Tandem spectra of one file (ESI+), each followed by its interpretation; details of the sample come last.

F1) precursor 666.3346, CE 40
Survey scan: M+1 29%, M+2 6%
55.0552 17 C4H7+
58.0662 2
67.0552 3
73.0293 3
83.0499 28 C5H7O+
83.0864 2
89.0239 4
99.0448 4 C5H7O2+
101.0603 4
111.0445 29 C6H7O2+
113.0603 8 C6H9O2+
127.0756 10 C7H11O2+
129.0551 5 C6H9O3+
137.0599 3
155.0704 100 C8H11O3+
173.0810 18 C8H13O4+
199.0975 3
217.1071 21
389.1816 2
433.2047 3
605.2776 5
649.3076 40
Result: C30H52NO15+; most likely C30H48O15 as [M+NH4]+. No structure assigned. Estimated probability 0.93. tR 37 s.
Possible structures for C30H48O15 [M+NH4]+ (probability): O=C1CCCCC(=O)OCCOCCOC(=O)CCCCC(=O)OCCOCCOC(=O)CCCCC(=O)OCCOCCO1 (in silico) (21%); not listed (79%)

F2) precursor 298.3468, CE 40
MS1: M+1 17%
56.0503 1
57.0709 4 C4H9+
58.0661 5 C3H8N+
71.0864 2 C5H11+
72.0817 1 C4H10N+
84.0815 1
85.0766 1
85.1017 1 C6H13+
86.0971 2 C5H12N+
97.0654 1
100.0760 1
124.0759 1
153.1019 1
156.1745 1
158.1904 7 C10H24N+ (loss of C10H20)
181.1340 1
186.1277 1
186.2218 6 C12H28N+ (loss of C8H16)
195.1492 1
238.1923 1
241.1706 1
298.3467 100 precursor
Result: Ion formula C20H44N+; adduct and structure open. Estimated probability 1.00. tR 54 s.

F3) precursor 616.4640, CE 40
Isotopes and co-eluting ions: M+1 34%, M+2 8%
57.0709 19 C4H9+
69.9033 3
71.0863 20 C5H11+
73.0655 3
85.1019 18 C6H13+
87.0447 8 C4H7O2+
89.0603 100 C4H9O2+
117.0913 4 C6H13O2+
131.0709 2
133.0860 60 C6H13O3+
161.1168 2
177.1120 17
221.1385 4
415.2567 2
459.2775 7
599.4333 3
Result: C30H66NO11+; most likely C30H62O11 as [M+NH4]+. No structure assigned. Estimated probability 0.98. tR 55 s.
Possible structures for C30H62O11 [M+NH4]+ (probability): CCCCCCCCCCOCCOCCOCCOCCOCCOCCOCCOCCOCCOCCO (46%); not listed (54%)

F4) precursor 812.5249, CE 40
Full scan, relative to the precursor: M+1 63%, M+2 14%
65.0396 6 C5H5+
67.0551 43 C5H7+
69.0707 8 C5H9+
79.0550 53 C6H7+
81.0706 29 C6H9+
91.0549 87 C7H7+
93.0705 35 C7H9+
95.0497 10 C6H7O+
95.0861 25 C7H11+
105.0704 40 C8H9+
107.0860 13 C8H11+
117.0703 19 C9H9+
119.0859 26 C9H11+
121.1014 9 C9H13+
129.0702 11 C10H9+
131.0857 20 C10H11+
133.1014 17 C10H13+
143.0859 7 C11H11+
145.1014 10 C11H13+
203.1793 10
385.2738 44 C18H42O6P+
671.5041 100
Result: Lipid: PE 42:10 (C47H74NO8P, [M+H]+). tR 298 s.

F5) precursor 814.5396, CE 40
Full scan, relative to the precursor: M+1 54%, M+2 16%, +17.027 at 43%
60.0817 6 C3H10N+
67.0551 26 C5H7+
69.0708 5 C5H9+
79.0550 28 C6H7+
81.0706 19 C6H9+
86.0971 27 C5H12N+
91.0548 34 C7H7+
93.0705 24 C7H9+
95.0498 5 C6H7O+
95.0861 11 C7H11+
98.9848 4 H4O4P+
105.0704 14 C8H9+
107.0860 9 C8H11+
117.0703 9 C9H9+
119.0859 8 C9H11+
121.1015 6 C9H13+
125.0001 19 C2H6O4P+
129.0699 5 C10H9+
131.0858 9 C10H11+
145.1013 5 C11H13+
184.0734 100 C5H15NO4P+
673.5195 93
Result: Ion formula C47H77NO8P+; adduct and structure open. Class: Glycerophospholipids. Estimated probability 0.98. tR 334 s.

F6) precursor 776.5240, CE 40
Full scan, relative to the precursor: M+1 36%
55.0552 12 C4H7+
67.0552 27 C5H7+
69.0708 16 C5H9+
79.0551 20 C6H7+
81.0707 23 C6H9+
83.0863 8 C6H11+
91.0549 30 C7H7+
93.0705 18 C7H9+
95.0862 18 C7H11+
105.0705 12 C8H9+
107.0860 8 C8H11+
109.1016 6 C8H13+
117.0704 8 C9H9+
119.0860 6 C9H11+
121.1016 7 C9H13+
129.0701 5 C10H9+
131.0856 8 C10H11+
135.1169 6 C10H15+
145.1013 5 C11H13+
184.0735 5
325.2741 5
635.5042 100
Result: PE 39:7, C44H74NO8P, [M+H]+; phosphatidylethanolamine by its class-specific fragments. Sum composition; the individual chains are not resolved. tR 337 s.

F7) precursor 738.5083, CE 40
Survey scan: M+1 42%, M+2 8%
53.0396 4
55.0552 6 C4H7+
57.0709 21 C4H9+
67.0551 22 C5H7+
69.0706 5 C5H9+
71.0863 11 C5H11+
79.0551 14 C6H7+
81.0707 17 C6H9+
83.0865 8 C6H11+
85.1020 8 C6H13+
91.0549 28 C7H7+
93.0705 13 C7H9+
95.0861 23 C7H11+
105.0705 11 C8H9+
109.1015 8 C8H13+
117.0704 10 C9H9+
119.0858 8 C9H11+
121.1014 5 C9H13+
131.0858 12 C10H11+
145.1012 4 C11H13+
313.2736 44
597.4882 100
Result: [M+H]+ of PE 36:5, C41H72NO8P (rule-based lipid annotation). tR 339 s.

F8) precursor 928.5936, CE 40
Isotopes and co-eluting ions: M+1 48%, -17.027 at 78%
67.0551 13 C5H7+
71.0862 6 C5H11+
79.0550 10 C6H7+
81.0706 13 C6H9+
85.1020 5 C6H13+
86.0971 26
91.0549 20 C7H7+
93.0706 6 C7H9+
95.0861 11 C7H11+
98.9845 6 H4O4P+
123.0921 15
125.0004 21 C2H6O4P+
131.0861 6 C10H11+
145.1008 6
184.0734 87 C5H15NO4P+
228.1702 8
341.3057 6 C21H41O3+
599.5909 5
651.5358 100 C36H76O7P+
806.5670 15
824.0466 4
832.9488 4
Result: Ion formula C49H87NO13P+; adduct and structure open. This ion alone may not settle the call. Estimated probability 0.92. tR 353 s.

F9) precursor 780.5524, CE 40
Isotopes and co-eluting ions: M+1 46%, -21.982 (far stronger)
55.0553 5 C4H7+
56.0505 5 C3H6N+
57.0709 17 C4H9+
67.0551 27 C5H7+
69.0708 6 C5H9+
71.0739 16
71.0863 11 C5H11+
79.0549 8 C6H7+
81.0707 30 C6H9+
83.0863 5 C6H11+
86.0972 86 C5H12N+
91.0551 5 C7H7+
93.0708 6 C7H9+
95.0861 26 C7H11+
109.1014 10 C8H13+
125.0002 11
146.9820 100 C2H5NaO4P+
184.0735 35
575.5026 11 C35H68NaO4+
597.4861 68
721.4781 47
780.5515 42 precursor
Result: C42H80NNaO8P+; most likely C42H80NO8P as [M+Na]+. No structure assigned. Class: Glycerophospholipids. Estimated probability 0.90. tR 396 s.

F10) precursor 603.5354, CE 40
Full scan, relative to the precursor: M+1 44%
55.0552 15 C4H7+
57.0709 31 C4H9+
67.0551 59 C5H7+
69.0708 15 C5H9+
71.0864 19 C5H11+
79.0549 16 C6H7+
81.0706 59 C6H9+
83.0862 13 C6H11+
85.1019 11 C6H13+
91.0548 9 C7H7+
93.0704 14 C7H9+
95.0861 53 C7H11+
97.1017 10 C7H13+
105.0704 5 C8H9+
107.0859 6 C8H11+
109.1016 20 C8H13+
121.1015 7 C9H13+
123.1171 9 C9H15+
137.1326 4 C10H17+
263.2368 7
267.2692 4 C18H35O+
603.5350 100 precursor
Result: C39H71O4+; most likely C39H72O5 as [M+H-H2O]+. No structure assigned. Estimated probability 0.90. tR 423 s.

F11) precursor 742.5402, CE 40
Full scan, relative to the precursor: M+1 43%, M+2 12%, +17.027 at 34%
55.0552 14 C4H7+
57.0709 3
67.0551 35 C5H7+
69.0708 18 C5H9+
79.0550 13 C6H7+
81.0706 32 C6H9+
83.0863 9 C6H11+
91.0549 6 C7H7+
93.0705 12 C7H9+
95.0862 24 C7H11+
97.1018 5 C7H13+
105.0704 3
107.0861 6 C8H11+
109.1016 10 C8H13+
121.1016 7 C9H13+
123.1173 3
135.1172 5 C10H15+
184.0733 3
265.2524 3
306.2793 4
308.2953 2
601.5197 100
Result: [M+H]+ of PE 36:3, C41H76NO8P (rule-based lipid annotation). Sum composition; the individual chains are not resolved. tR 429 s.

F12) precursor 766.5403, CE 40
55.0552 3
57.0709 10 C4H9+
60.0818 5 C3H10N+
67.0551 10 C5H7+
69.0708 4 C5H9+
71.0739 4
71.0864 5 C5H11+
79.0550 8 C6H7+
81.0706 8 C6H9+
86.0971 29 C5H12N+
91.0549 11 C7H7+
93.0705 7 C7H9+
95.0861 10 C7H11+
98.9846 5 H4O4P+
105.0704 5 C8H9+
109.1014 4
117.0702 4 C9H9+
125.0000 19 C2H6O4P+
131.0858 4 C10H11+
184.0734 100 C5H15NO4P+
341.3049 19
625.5191 36
Result: Ion formula C43H77NO8P+; adduct and structure open. Estimated probability 0.98. tR 440 s.

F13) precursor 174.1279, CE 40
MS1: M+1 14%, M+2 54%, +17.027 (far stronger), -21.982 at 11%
55.0552 3
58.0661 34 C3H8N+ (loss of C9H8)
70.0660 5 C4H8N+ (loss of C8H8)
74.0609 3
84.0815 3
85.0655 10
93.0704 3
98.0970 10 C6H12N+ (loss of C6H4)
110.0969 16 C7H12N+ (loss of C5H4)
111.0809 4
114.0918 5
116.1074 3
128.1072 21
138.0915 8
144.0808 17 C10H10N+ (loss of C2H6)
145.0886 7
146.1176 14
156.1021 22
156.1384 28
158.0965 20 C11H12N+ (loss of CH4)
159.1043 100 C11H13N+•
174.1278 77 precursor
Result: Ion formula C12H16N+; adduct and structure open. This ion alone may not settle the call. Estimated probability 0.90. tR 483 s.

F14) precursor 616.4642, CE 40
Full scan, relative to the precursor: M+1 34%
57.0709 24 C4H9+
58.0660 7
70.0620 4
71.0864 17 C5H11+
72.8929 3
85.1019 17 C6H13+
87.0448 8 C4H7O2+
89.0604 100 C4H9O2+
117.0916 4 C6H13O2+
133.0861 58 C6H13O3+
149.9919 4
164.8904 3
177.1118 22
221.1385 6
286.1060 4
342.3589 4
459.0428 4
459.2802 7
470.0889 4
491.4037 4
524.2206 4
616.4657 4 precursor
Result: C30H66NO11+; most likely C30H62O11 as [M+NH4]+. No structure assigned. Estimated probability 0.96. tR 500 s.
Possible structures for C30H62O11 [M+NH4]+ (probability): CCCCCCCCCCOCCOCCOCCOCCOCCOCCOCCOCCOCCOCCO (46%); not listed (54%)

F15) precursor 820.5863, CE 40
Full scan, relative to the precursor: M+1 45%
57.0709 13 C4H9+
67.0551 17 C5H7+
69.0707 5 C5H9+
71.0864 9 C5H11+
79.0550 15 C6H7+
81.0706 14 C6H9+
83.0861 4
85.1019 5 C6H13+
91.0548 25 C7H7+
93.0706 9 C7H9+
95.0861 13 C7H11+
105.0703 10 C8H9+
109.1013 5 C8H13+
117.0702 7 C9H9+
119.0855 5 C9H11+
129.0701 4
131.0858 6 C10H11+
133.1012 4
145.1013 4
184.0734 5
369.3359 4
679.5661 100
Result: [M+H]+ of PE 42:6, C47H82NO8P (rule-based lipid annotation). Sum composition; the individual chains are not resolved. tR 651 s.

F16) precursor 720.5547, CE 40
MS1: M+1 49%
55.0552 5 C4H7+
57.0709 28 C4H9+
67.0551 12 C5H7+
69.0706 6 C5H9+
71.0864 16 C5H11+
81.0706 14 C6H9+
83.0862 6 C6H11+
85.1020 10 C6H13+
95.0862 17 C7H11+
97.1018 4 C7H13+
109.1016 6 C8H13+
184.0734 4
282.2800 3
296.2945 4
579.5351 100
Result: Lipid: PE 34:0 (C39H78NO8P, [M+H]+). tR 667 s.

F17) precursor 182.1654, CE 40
56.0505 20 C3H6N+ (loss of C7H14N2)
58.0661 71 C3H8N+ (loss of C7H12N2)
70.0660 41 C4H8N+ (loss of C6H12N2)
79.0550 22 C6H7+ (loss of C4H13N3)
82.0658 24 C5H8N+ (loss of C5H12N2)
83.0499 33
84.0815 21 C5H10N+ (loss of C5H10N2)
85.0767 14 C4H9N2+ (loss of C6H11N)
96.0814 23 C6H10N+ (loss of C4H10N2)
110.0969 100 C7H12N+ (loss of C3H8N2)
113.1079 15 C6H13N2+ (loss of C4H7N)
122.0969 15
124.0760 21
124.1123 13 C8H14N+ (loss of C2H6N2)
125.0965 14
125.1074 52 C7H13N2+ (loss of C3H7N)
136.0520 31
140.1071 46
153.1388 15 C9H17N2+ (loss of CH3N)
164.1071 37
165.1387 51 C10H17N2+ (loss of NH3)
182.1656 20 precursor
Result: Ion formula C10H20N3+; adduct and structure open. Estimated probability 0.97. tR 875 s.

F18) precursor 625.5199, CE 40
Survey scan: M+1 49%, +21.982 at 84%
53.0395 8 C4H5+
55.0552 24 C4H7+
65.0394 7 C5H5+
67.0551 100 C5H7+
69.0707 21 C5H9+
79.0550 54 C6H7+
81.0706 96 C6H9+
83.0863 11 C6H11+
91.0548 37 C7H7+
93.0705 59 C7H9+
95.0861 64 C7H11+
105.0705 20 C8H9+
107.0860 25 C8H11+
109.1017 19 C8H13+
119.0857 10 C9H11+
121.1015 20 C9H13+
123.1169 11 C9H15+
133.1013 10 C10H13+
135.1166 8 C10H15+
163.1480 12 C12H19+
263.2373 9
625.5195 96 precursor
Result: Ion formula C41H69O4+; adduct and structure open. Estimated probability 0.99. tR 895 s.

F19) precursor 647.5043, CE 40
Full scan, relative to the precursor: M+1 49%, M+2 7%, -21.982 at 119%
53.0396 10 C4H5+
55.0552 20 C4H7+
67.0551 100 C5H7+
69.0707 16 C5H9+
79.0550 66 C6H7+
81.0706 90 C6H9+
91.0549 80 C7H7+
93.0705 44 C7H9+
95.0498 11 C6H7O+
95.0862 53 C7H11+
105.0704 33 C8H9+
107.0861 17 C8H11+
109.1017 18 C8H13+
117.0701 21 C9H9+
119.0859 25 C9H11+
121.1013 16 C9H13+
123.1174 9 C9H15+
129.0702 11 C10H9+
131.0858 21 C10H11+
133.1011 14 C10H13+
145.1011 10 C11H13+
647.5044 78 precursor
Result: Ion formula C41H68NaO4+; adduct and structure open. This ion alone may not settle the call. Estimated probability 0.95. tR 895 s.

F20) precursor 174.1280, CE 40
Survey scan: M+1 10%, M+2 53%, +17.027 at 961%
55.0552 3
57.0708 3
58.0661 6 C3H8N+ (loss of C9H8)
70.0659 4 C4H8N+ (loss of C8H8)
74.0609 3
85.0655 10
93.0705 3
98.0969 3
110.0968 18 C7H12N+ (loss of C5H4)
111.0809 4
114.0917 6
116.1074 3
128.1072 22
138.0914 9
144.0809 17 C10H10N+ (loss of C2H6)
145.0886 6
146.1176 15
156.1021 23
156.1384 6
158.0965 18 C11H12N+ (loss of CH4)
159.1043 100 C11H13N+•
174.1278 70 precursor
Result: Ion formula C12H16N+; adduct and structure open. This ion alone may not settle the call. Estimated probability 0.96. tR 1052 s.

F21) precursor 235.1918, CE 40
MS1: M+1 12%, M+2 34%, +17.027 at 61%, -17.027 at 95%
58.0661 10 C3H8N+ (loss of C10H15N3)
70.0660 13 C4H8N+ (loss of C9H15N3)
72.0816 8 C4H10N+ (loss of C9H13N3)
84.0815 8 C5H10N+ (loss of C8H13N3)
94.0658 11 C6H8N+ (loss of C7H15N3)
108.0812 9 C7H10N+ (loss of C6H13N3)
120.0812 8
121.0764 7 C7H9N2+ (loss of C6H14N2)
122.0967 16
123.0919 13 C7H11N2+ (loss of C6H12N2)
134.0966 35
135.0918 22
149.1074 28 C9H13N2+ (loss of C4H10N2)
151.1230 13 C9H15N2+ (loss of C4H8N2)
163.1229 13 C10H15N2+ (loss of C3H8N2)
164.1184 12 C9H14N3+ (loss of C4H9N)
175.1220 10
177.1387 6 C11H17N2+ (loss of C2H6N2)
178.1339 24
192.1507 19 C11H18N3+ (loss of C2H5N)
206.1658 15 C12H20N3+ (loss of CH3N)
235.1919 100 precursor
Result: Ion formula C13H23N4+; adduct and structure open. This ion alone may not settle the call. Estimated probability 0.97. tR 1141 s.

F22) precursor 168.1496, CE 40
58.0661 100 C3H8N+ (loss of C6H10N2)
67.0552 3
70.0660 20 C4H8N+ (loss of C5H10N2)
81.0706 4
82.0660 4 C5H8N+ (loss of C4H10N2)
83.0499 5
84.0815 13 C5H10N+ (loss of C4H8N2)
93.0706 5 C7H9+ (loss of C2H9N3)
96.0814 5 C6H10N+ (loss of C3H8N2)
98.0970 8 C6H12N+ (loss of C3H6N2)
107.0861 9 C8H11+ (loss of CH7N3)
108.0814 4 C7H10N+ (loss of C2H8N2)
109.0768 4
109.1017 17 C8H13+ (loss of CH5N3)
110.0605 4
110.0970 7 C7H12N+ (loss of C2H6N2)
111.0809 21
125.0964 36
139.1117 5
151.1115 6
151.1229 10 C9H15N2+ (loss of NH3)
168.1496 28 precursor
Result: Ion formula C9H18N3+; adduct and structure open. Estimated probability 0.93. tR 1146 s.

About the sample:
Sample origin: Mus musculus
Acquired on: Thermo Q Exactive Plus Orbitrap
Study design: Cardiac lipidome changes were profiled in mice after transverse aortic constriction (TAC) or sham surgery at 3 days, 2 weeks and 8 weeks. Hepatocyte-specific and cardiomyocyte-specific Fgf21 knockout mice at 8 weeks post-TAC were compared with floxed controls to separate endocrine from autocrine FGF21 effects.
This injection: treatment: transverse aortic constriction; method: positive ion mode, reversed phase C18; material: heart; time: 8 weeks post-surgery; genotype: hepatocyte-specific Fgf21 knockout (Alb-Cre)
Title: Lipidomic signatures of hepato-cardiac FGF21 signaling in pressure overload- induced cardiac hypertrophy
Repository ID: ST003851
